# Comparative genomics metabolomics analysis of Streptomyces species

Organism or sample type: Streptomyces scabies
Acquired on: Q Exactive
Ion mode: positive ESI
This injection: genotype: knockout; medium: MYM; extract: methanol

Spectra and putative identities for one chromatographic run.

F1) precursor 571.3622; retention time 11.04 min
[93.0704|0.51 [C7H9+], 95.0860|0.70 [C7H11+], 107.0859|1.00 [C8H11+], 109.0652|0.52 [C7H9O+], 109.1015|0.67 [C8H13+], 119.0858|0.46 [C9H11+], 121.1013|0.60 [C9H13+], 135.0805|0.84 [C9H11O+], 137.0961|0.50 [C9H13O+], 149.0961|0.44 [C10H13O+]]
-> Ion C34H51O7+, likely [M+H]+ of C34H50O7; structure open. (p = 0.98).
Structure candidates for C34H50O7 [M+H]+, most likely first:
carbenoxolone, CC1(C(=O)O)CCC2(C)CCC3(C)C(=CC(=O)C4C5(C)CCC(OC(=O)CCC(=O)O)C(C)(C)C5CCC43C)C2C1 0.19
none of these 0.81

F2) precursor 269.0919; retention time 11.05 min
[95.0860|0.04, 121.1013|0.04, 153.0909|0.04, 168.0808|0.04, 181.0759|0.06 [C12H9N2+], 195.0916|0.16 [C13H11N2+], 196.0757|0.26 [C13H10NO+], 223.0863|0.04, 241.0970|1.00 [C14H13N2O2+], 269.0919|0.83 [C15H13N2O3+ precursor]]
-> The ion is C15H13N2O3+. (p = 1.00)

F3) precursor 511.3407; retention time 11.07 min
[107.0859|0.40 [C8H11+], 109.0652|0.14 [C7H9O+], 121.1014|0.23 [C9H13+], 125.0962|0.19 [C8H13O+], 135.0805|0.45 [C9H11O+], 139.1118|0.58 [C9H15O+], 167.1066|0.17 [C10H15O2+], 182.0813|0.14, 185.1172|1.00 [C10H17O3+], 367.1651|0.38]
-> The ion is C32H47O5+. (p = 1.00)

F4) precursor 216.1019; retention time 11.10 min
[79.0548|0.07 [C6H7+ from *c1ccccc1], 80.0500|0.04 [C5H6N+], 91.0547|0.30 [C7H7+ benzyl/tropylium], 103.0546|0.27 [C8H7+], 107.0494|0.16 [C7H7O+], 131.0492|0.18 [C9H7O+], 153.0698|0.06 [C12H9+], 168.0807|0.21 [C12H10N+], 170.0963|1.00 [C12H12N+], 216.1018|0.56 [C13H14NO2+ precursor]]
-> Putatively 3-phenyl-2-pyrrolylpropanoic acid (C13H13NO2, [M+H]+): c1cccn1C(Cc1ccccc1)C(=O)O Isomers are not excluded. Class: Phenylpropanoic acids.

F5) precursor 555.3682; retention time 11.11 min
[81.0705|0.45 [C6H9+], 93.0704|0.55 [C7H9+], 95.0860|0.62 [C7H11+], 107.0859|1.00 [C8H11+], 109.0652|0.50 [C7H9O+], 109.1015|0.60 [C8H13+], 119.0857|0.48 [C9H11+], 121.1014|0.52 [C9H13+], 135.0805|0.85 [C9H11O+], 147.1168|0.43 [C11H15+]]
-> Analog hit: Alisol C monoacetate | CC(=O)OC(CC(C)C1=C2CC(O)C3C4(C)CCC(=O)C(C)(C)C4CCC3(C)C2(C)CC1=O)C1OC1(C)C | [M+H]+ | delta +26.0157 | +C2H2. Ion C34H51O6+, neutral C34H50O6. Probably C2H2 more (two carbons and a double bond); the site is not known. The formula is firmer than the structure.

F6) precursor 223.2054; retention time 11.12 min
[81.0705|0.07 [C6H9+], 83.0861|0.09 [C6H11+], 85.0653|1.00 [C5H9O+], 95.0860|0.08 [C7H11+], 99.0808|0.06 [C6H11O+], 109.1015|0.12 [C8H13+], 111.1171|0.13 [C8H15+], 113.0963|0.08 [C7H13O+], 123.1170|0.04 [C9H15+], 223.2055|0.17 [C15H27O+ precursor]]
-> The ion is C15H27O+. (p = 1.00)

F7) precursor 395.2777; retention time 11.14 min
[81.0704|0.65 [C6H9+], 93.0703|0.35 [C7H9+], 95.0859|0.63 [C7H11+], 107.0858|0.48 [C8H11+], 109.1015|0.41 [C8H13+], 121.1013|0.43 [C9H13+], 307.2628|0.40 [C20H35O2+], 359.2577|0.48 [C23H35O3+], 377.2680|0.38 [C23H37O4+], 395.2784|1.00 [C23H39O5+ precursor]]
-> Tentative composition C23H39O5+. (p = 0.64)

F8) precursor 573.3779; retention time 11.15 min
[93.0703|0.45 [C7H9+], 95.0859|0.56 [C7H11+], 107.0858|1.00 [C8H11+], 109.0651|0.46 [C7H9O+], 109.1014|0.70 [C8H13+], 119.0856|0.41 [C9H11+], 121.1013|0.54 [C9H13+], 135.0804|0.97 [C9H11O+], 137.0960|0.51 [C9H13O+], 149.0960|0.52 [C10H13O+]]
-> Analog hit: alisol A 24-acetate | CC(=O)OC(C(O)CC(C)C1=C2CC(O)C3C4(C)CCC(=O)C(C)(C)C4CCC3(C)C2(C)CC1)C(C)(C)O | [M+H-H2O]+ | delta +58.0055 | +C2H2O2. Ion formula C34H53O7+. The formula is firmer than the structure.

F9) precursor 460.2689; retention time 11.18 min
[91.0547|0.03, 107.0858|0.11 [C8H11+], 119.0857|1.00 [C9H11+], 129.0546|0.02, 133.0648|0.02, 135.0804|0.22 [C9H11O+], 281.1380|0.03, 415.2111|0.04]
-> Formula only (level 4): ion C26H38NO6+; adduct uncertain.

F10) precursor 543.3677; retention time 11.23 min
[93.0704|0.20 [C7H9+], 95.0860|0.25 [C7H11+], 107.0859|0.47 [C8H11+], 109.0651|0.27 [C7H9O+], 121.1014|0.20 [C9H13+], 125.0963|0.30 [C8H13O+], 135.0805|0.58 [C9H11O+], 153.1274|0.50 [C10H17O+], 185.1172|0.22 [C10H17O3+], 199.1328|1.00 [C11H19O3+]]
-> The ion is C33H51O6+. (p = 1.00)

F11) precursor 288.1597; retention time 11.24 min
[95.0132|0.09 [C5H3O2+], 105.0703|0.12 [C8H9+], 129.0700|0.08 [C10H9+], 131.0857|0.09 [C10H11+], 174.0912|0.15 [C11H12NO+], 186.0913|0.34 [C12H12NO+], 214.1587|0.11 [C15H20N+], 242.1540|1.00 [C16H20NO+], 260.1281|0.07 [C15H18NO3+], 288.1607|0.17 [C17H22NO3+ precursor]]
-> Ion C17H22NO3+, likely [M+H]+ of C17H21NO3; structure open. (p = 0.93)

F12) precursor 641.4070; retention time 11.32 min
[83.0497|0.66 [C5H7O+], 93.0704|0.67 [C7H9+], 95.0497|0.38 [C6H7O+], 95.0860|0.47 [C7H11+], 99.0809|0.50 [C6H11O+], 107.0859|0.95 [C8H11+], 119.0857|0.38 [C9H11+], 135.0805|1.00 [C9H11O+], 137.0961|0.44 [C9H13O+], 169.1223|0.38 [C10H17O2+]]
-> Tentative composition C38H57O8+. Another ion of the same compound would help confirm this. (p = 0.63)

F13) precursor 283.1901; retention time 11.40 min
[81.0705|0.96 [C6H9+], 95.0860|0.98 [C7H11+], 105.0703|1.00 [C8H9+], 107.0859|0.73 [C8H11+], 109.1016|0.78 [C8H13+], 119.0858|0.72 [C9H11+], 121.1015|0.73 [C9H13+], 145.1013|0.69 [C11H13+], 172.0427|0.65, 267.1134|0.65]
-> Tentative composition C16H27O4+. Another ion of the same compound would help confirm this. (p = 0.70)

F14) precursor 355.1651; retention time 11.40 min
[85.0289|0.12 [C4H5O2+], 130.0652|0.12 [C9H8N+], 168.0807|0.11 [C12H10N+], 196.1121|1.00 [C14H14N+], 198.1277|0.30 [C14H16N+], 208.1120|0.19 [C15H14N+], 210.1277|0.13 [C15H16N+], 224.0706|0.09 [C14H10NO2+], 254.1174|0.22 [C16H16NO2+], 271.1440|0.60 [C16H19N2O2+]]
-> Ion C20H23N2O4+, likely [M+H]+ of C20H22N2O4; structure open. (p = 0.96)

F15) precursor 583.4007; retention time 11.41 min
[81.0705|0.29 [C6H9+], 93.0704|0.29 [C7H9+], 95.0860|0.40 [C7H11+], 105.0703|0.29 [C8H9+], 107.0860|0.84 [C8H11+], 109.0652|0.31 [C7H9O+], 109.1016|0.34 [C8H13+], 119.0858|0.27 [C9H11+], 121.1014|0.31 [C9H13+], 135.0806|1.00 [C9H11O+]]
-> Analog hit: Alisol C monoacetate | CC(=O)OC(CC(C)C1=C2CC(O)C3C4(C)CCC(=O)C(C)(C)C4CCC3(C)C2(C)CC1=O)C1OC1(C)C | [M+H]+ | delta +54.0470 | +C4H6. So [M+H]+ of C36H54O6. The scaffold is a hypothesis.

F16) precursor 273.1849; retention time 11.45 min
[81.0705|0.64 [C6H9+], 91.0547|0.67 [C7H7+], 93.0704|0.66 [C7H9+], 95.0860|0.72 [C7H11+], 105.0703|1.00 [C8H9+], 107.0858|0.61 [C8H11+], 119.0858|0.71 [C9H11+], 133.1013|0.65 [C10H13+], 145.1012|0.55 [C11H13+], 233.0807|0.99]
-> The ion is C18H25O2+. (p = 0.99)

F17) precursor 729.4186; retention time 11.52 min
[389.1489|0.02, 389.2314|0.02, 471.2719|0.05 [C26H40NaO6+], 503.3023|0.04 [C29H43O7+], 515.2995|0.19, 517.3074|0.03, 546.2770|0.02, 547.2879|0.56 [C28H44NaO9+], 659.3756|0.05 [C35H56NaO10+], 729.4182|1.00 [C39H62NaO11+ precursor]]
-> Ion C39H62NaO11+, likely [M+Na]+ of C39H62O11; structure open. (p = 0.91)

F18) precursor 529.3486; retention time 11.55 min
[100.0397|0.23 [C4H6NO2+], 126.0551|0.16 [C6H8NO2+], 154.0498|0.91 [C7H8NO3+], 172.0604|1.00 [C7H10NO4+], 185.1172|0.16 [C10H17O3+], 190.0709|0.15 [C7H12NO5+], 322.2738|0.45 [C20H36NO2+], 340.2845|0.20 [C20H38NO3+], 493.3270|0.17 [C27H45N2O6+], 511.3382|0.44 [C27H47N2O7+]]
-> Ion C27H49N2O8+, likely [M+H]+ of C27H48N2O8; structure open. Likely class: Carboxylic acids and derivatives. (p = 0.97)

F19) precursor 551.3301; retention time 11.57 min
[93.0704|0.06 [C7H9+], 95.0860|0.08 [C7H11+], 105.0702|0.06 [C8H9+], 107.0859|0.11 [C8H11+], 121.1013|0.06 [C9H13+], 135.0807|0.06 [C9H11O+], 351.2980|0.37 [C19H40N2NaO2+], 364.1421|0.12, 451.3141|0.64 [C23H44N2NaO5+], 551.3284|1.00 [C27H48N2NaO8+ precursor]]
-> Ion C27H48N2NaO8+, likely [M+Na]+ of C27H48N2O8; structure open. Likely class: Carboxylic acids and derivatives. Another ion of the same compound would help confirm this. (p = 0.91)

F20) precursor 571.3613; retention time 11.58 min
[83.0497|0.75 [C5H7O+], 93.0704|0.67 [C7H9+], 95.0860|0.77 [C7H11+], 105.0703|0.58 [C8H9+], 107.0859|1.00 [C8H11+], 109.0651|0.70 [C7H9O+], 119.0858|0.65 [C9H11+], 135.0806|0.63 [C9H11O+], 163.1117|0.54 [C11H15O+], 571.3547|0.94]
-> Formula C34H50O7, ion [M+H]+. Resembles carbenoxolone (CC1(C(=O)O)CCC2(C)CCC3(C)C(=CC(=O)C4C5(C)CCC(OC(=O)CCC(=O)O)C(C)(C)C5CCC43C)C2C1) but not peak for peak; possibly an isomer. Class: Lipids and lipid-like molecules > Prenol lipids.

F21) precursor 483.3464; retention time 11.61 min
[81.0704|0.35 [C6H9+], 93.0703|0.50 [C7H9+], 95.0860|0.58 [C7H11+], 105.0702|0.41 [C8H9+], 107.0859|1.00 [C8H11+], 119.0857|0.44 [C9H11+], 121.1013|0.34 [C9H13+], 133.1012|0.43 [C10H13+], 135.0805|0.96 [C9H11O+], 173.1324|0.31 [C13H17+]]
-> The ion is C31H47O4+. (p = 1.00)

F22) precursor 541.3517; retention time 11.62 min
[93.0704|1.00 [C7H9+], 95.0859|0.80 [C7H11+], 105.0702|0.64 [C8H9+], 107.0859|0.98 [C8H11+], 119.0857|0.53 [C9H11+], 121.1013|0.88 [C9H13+], 123.0806|0.54 [C8H11O+], 149.0961|0.61 [C10H13O+], 177.0909|0.71 [C11H13O2+], 187.1116|0.60 [C13H15O+]]
-> Ion C33H49O6+, likely [M+H]+ of C33H48O6; structure open. (p = 0.73).
Structure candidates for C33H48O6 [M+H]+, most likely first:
Leptomycin, CCC(C=CC1OC(=O)C=CC1C)=CC(C)CC=CC(C)=CC(C)C(=O)C(C)C(O)C(C)CC(C)=CC(=O)O 0.19
none of these 0.81

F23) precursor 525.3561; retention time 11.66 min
[95.0860|0.11 [C7H11+], 107.0858|0.36 [C8H11+], 125.0962|0.24 [C8H13O+], 135.0804|0.42 [C9H11O+], 135.1168|0.13 [C10H15+], 153.1273|0.50 [C10H17O+], 163.1117|0.13 [C11H15O+], 181.1221|0.11 [C11H17O2+], 199.1328|1.00 [C11H19O3+], 525.3627|0.11 [C33H49O5+ precursor]]
-> The ion is C33H49O5+. (p = 0.99)

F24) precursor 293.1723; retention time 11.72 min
[81.0705|0.04 [C6H9+], 93.0703|0.02 [C7H9+], 95.0496|0.03 [C6H7O+], 95.0860|0.03 [C7H11+], 125.0963|0.03 [C8H13O+], 153.0886|0.12 [C7H14NaO2+], 163.0729|0.13 [C8H12NaO2+], 233.0807|0.04, 275.2006|0.04, 293.1717|1.00 [C15H26NaO4+ precursor]]
-> Ion C15H26NaO4+, likely [M+Na]+ of C15H26O4; structure open. (p = 0.95)

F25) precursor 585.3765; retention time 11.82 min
[81.0705|0.50 [C6H9+], 93.0704|0.59 [C7H9+], 95.0860|0.66 [C7H11+], 105.0703|0.40 [C8H9+], 107.0859|1.00 [C8H11+], 109.0651|0.57 [C7H9O+], 119.0858|0.53 [C9H11+], 121.1014|0.64 [C9H13+], 123.0807|0.46 [C8H11O+], 135.0806|0.73 [C9H11O+]]
-> Level 3: related to the [M+H]+ ion of carbenoxolone, CC1(C(=O)O)CCC2(C)CCC3(C)C(=CC(=O)C4C5(C)CCC(OC(=O)CCC(=O)O)C(C)(C)C5CCC43C)C2C1, with +CH2 (+14.0157 Da). That gives C35H52O7 ([M+H]+). The link is tentative.

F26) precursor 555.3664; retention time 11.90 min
[81.0704|0.60 [C6H9+], 93.0704|0.84 [C7H9+], 95.0860|1.00 [C7H11+], 105.0702|0.63 [C8H9+], 107.0859|0.96 [C8H11+], 119.0857|0.64 [C9H11+], 145.1012|0.59 [C11H13+], 163.1117|0.57 [C11H15O+], 187.1118|0.65 [C13H15O+], 237.1828|0.89]
-> The ion is C34H51O6+. (p = 0.96)

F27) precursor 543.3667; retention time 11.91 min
[81.0705|0.63 [C6H9+], 93.0703|0.63 [C7H9+], 95.0860|1.00 [C7H11+], 105.0703|0.50 [C8H9+], 107.0859|1.00 [C8H11+], 109.1015|0.81 [C8H13+], 135.0805|0.54 [C9H11O+], 154.0499|0.55, 172.0603|0.57, 199.1328|0.58]
-> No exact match. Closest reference: alisol A 24-acetate, CC(=O)OC(C(O)CC(C)C1=C2CC(O)C3C4(C)CCC(=O)C(C)(C)C4CCC3(C)C2(C)CC1)C(C)(C)O ([M+H-H2O]+ 515.3731), shifted by +27.9949 (+CO). That gives C33H51O6+. The scaffold is a hypothesis.

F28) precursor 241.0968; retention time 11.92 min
[81.0704|0.07 [C6H9+], 95.0860|0.10, 107.0859|0.06, 109.1015|0.07, 112.0396|0.15 [C5H6NO2+], 120.0810|1.00 [C8H10N+], 140.0342|0.16, 150.1151|0.10, 223.0872|0.06 [C14H11N2O+], 241.0973|0.45 [C14H13N2O2+ precursor]]
-> Tentative composition C14H13N2O2+. (p = 0.65).
Structure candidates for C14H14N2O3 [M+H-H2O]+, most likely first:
O=C(Nc1ccc(CCO)cc1)c1ncccc1O 0.10
3-hydroxy-N-(2-hydroxy-2-phenylethyl)pyridine-2-carboxamide, O=C(NCC(O)c1ccccc1)c1ncccc1O 0.05
none of these 0.85

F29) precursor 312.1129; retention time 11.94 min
[140.0494|0.02, 167.0603|0.18 [C11H7N2+], 185.0709|1.00 [C11H9N2O+], 213.0657|0.29, 294.2144|0.02, 312.1127|0.51 [C20H14N3O+ precursor]]
-> Ion C20H14N3O+, likely [M+H]+ of C20H13N3O; structure open. (p = 0.99).
Structure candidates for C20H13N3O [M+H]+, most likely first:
(1H-Indol-3-yl)(9H-pyrido[3,4-b]indol-1-yl)methanone, O=C(c1c[nH]c2ccccc12)c1nccc2c1[nH]c1ccccc12 0.16
Marinoquinoline F, O=C(c1c[nH]c2ccccc12)c1nc2ccccc2c2cc[nH]c12 0.10
none of these 0.74

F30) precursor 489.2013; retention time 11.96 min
[212.1068|0.07 [C14H14NO+], 236.1069|0.08 [C16H14NO+], 249.0779|0.07, 264.1017|0.72 [C17H14NO2+], 306.1112|0.11 [C16H18O6+•], 348.1227|0.08 [C21H18NO4+], 429.1802|0.08 [C26H25N2O4+], 471.1911|0.54 [C28H27N2O5+], 472.1750|0.14 [C28H26NO6+], 489.2020|1.00 [C28H29N2O6+ precursor]]
-> The ion is C28H29N2O6+. (p = 1.00)

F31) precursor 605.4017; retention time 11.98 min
[151.0731|0.11 [C7H12NaO2+], 223.1302|0.05 [C11H20NaO3+], 233.1147|0.12 [C12H18NaO3+], 291.1565|0.35 [C15H24NaO4+], 345.2034|0.09 [C19H30NaO4+], 347.2190|0.10 [C19H32NaO4+], 405.2610|0.22 [C22H38NaO5+], 459.3086|0.06 [C26H44NaO5+], 491.2980|0.21 [C26H44NaO7+], 605.4031|1.00 [C33H58NaO8+ precursor]]
-> Ion C33H58NaO8+, likely [M+Na]+ of C33H58O8; structure open. (p = 0.95)

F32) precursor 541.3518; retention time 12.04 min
[81.0704|0.52 [C6H9+], 83.0497|0.66 [C5H7O+], 93.0703|1.00 [C7H9+], 95.0859|0.66 [C7H11+], 105.0702|0.49 [C8H9+], 107.0859|0.73 [C8H11+], 119.0857|0.56 [C9H11+], 121.1013|0.52 [C9H13+], 123.0806|0.85 [C8H11O+], 127.0391|0.57 [C6H7O3+]]
-> The ion is C33H49O6+. (p = 0.98)

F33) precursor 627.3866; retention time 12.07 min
[81.0705|0.32 [C6H9+], 93.0703|0.49 [C7H9+], 95.0860|0.54 [C7H11+], 105.0702|0.36 [C8H9+], 107.0859|0.98 [C8H11+], 109.0651|0.52 [C7H9O+], 119.0857|0.39 [C9H11+], 123.0806|0.33 [C8H11O+], 133.1012|0.33 [C10H13+], 135.0805|1.00 [C9H11O+]]
-> Level 3: related to the [M+H]+ ion of carbenoxolone, CC1(C(=O)O)CCC2(C)CCC3(C)C(=CC(=O)C4C5(C)CCC(OC(=O)CCC(=O)O)C(C)(C)C5CCC43C)C2C1, with +C3H4O (+56.0262 Da). Formula C37H54O8, [M+H]+. Treat the relationship as a lead only.

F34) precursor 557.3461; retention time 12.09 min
[93.0703|0.58 [C7H9+], 95.0860|0.72 [C7H11+], 99.0444|0.62, 99.0808|0.49, 105.0702|0.48 [C8H9+], 107.0858|1.00 [C8H11+], 109.0651|0.45 [C7H9O+], 119.0857|0.51 [C9H11+], 121.1013|0.59 [C9H13+], 133.1012|0.44 [C10H13+]]
-> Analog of carbenoxolone (CC1(C(=O)O)CCC2(C)CCC3(C)C(=CC(=O)C4C5(C)CCC(OC(=O)CCC(=O)O)C(C)(C)C5CCC43C)C2C1); mass difference -14.0157, -CH2. That gives C33H48O7 ([M+H]+). Suggests one CH2 fewer (demethylated form or lower homolog). The link is tentative.

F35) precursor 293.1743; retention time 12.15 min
[81.0704|0.80 [C6H9+], 93.0703|0.56 [C7H9+], 95.0860|0.55 [C7H11+], 107.0859|0.87 [C8H11+], 109.0651|1.00 [C7H9O+], 109.1015|0.46 [C8H13+], 121.1013|0.74 [C9H13+], 123.0806|0.85 [C8H11O+], 233.0807|0.77, 275.2004|0.69]
-> The ion is C17H25O4+. (p = 0.99)

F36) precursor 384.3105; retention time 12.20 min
[81.0705|0.32 [C6H9+], 83.0861|0.18 [C6H11+], 95.0860|0.37 [C7H11+], 100.0397|0.39 [C4H6NO2+], 109.1015|0.22 [C8H13+], 266.2840|0.20 [C18H36N+], 330.2791|0.21 [C22H36NO+], 348.2896|1.00 [C22H38NO2+], 356.1684|0.14, 366.3006|0.34 [C22H40NO3+]]
-> The ion is C22H42NO4+. Likely class: Fatty Acyls. (p = 0.99)

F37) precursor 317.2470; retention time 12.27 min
[79.0548|0.27 [C6H7+], 81.0705|1.00 [C6H9+], 93.0704|0.30 [C7H9+], 99.0808|0.83 [C6H11O+], 107.0859|0.40 [C8H11+], 111.0807|0.90 [C7H11O+], 119.0857|0.30 [C9H11+], 121.1014|0.25 [C9H13+], 123.0806|0.28 [C8H11O+], 133.1012|0.29 [C10H13+]]
-> Ion C21H33O2+, likely [M+H]+ of C21H32O2; structure open. (p = 0.85)

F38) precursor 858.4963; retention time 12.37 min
[151.0730|0.17 [C7H12NaO2+], 196.0582|0.17 [C7H11NNaO4+], 223.1305|0.15 [C11H20NaO3+], 378.1879|0.31 [C18H29NNaO6+], 389.1473|0.13 [C20H23NO7+•], 396.1989|0.45 [C18H31NNaO7+], 485.2885|0.56 [C27H42NaO6+], 501.2836|0.11 [C27H42NaO7+], 502.2843|0.12, 858.4959|1.00 [C45H73NNaO13+ precursor]]
-> Ion C45H73NNaO13+, likely [M+Na]+ of C45H73NO13; structure open. Likely class: Macrolides and analogues. (p = 0.97).
Structure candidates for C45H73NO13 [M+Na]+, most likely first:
CC=CC1OC(O)(C(C)C(O)C(C)C2OC(=O)C(OC)=CC(C)=CC(C)C(O)C(CC)CC(C)CC(C)=CC=CC2O)CC(OC2CC(O)C(OC(N)=O)C(C)O2)C1C (in silico) 0.15
CC=CC1OC(C(C)C(O)C(C)C2OC(=O)C(OC)=CC(C)=CC(C)C(O)C(C)C(O)C(C)CC(C)=CC=CC2OC)CC(OC2CC(O)C(OC(N)=O)C(C)O2)C1C 0.07
none of these 0.78
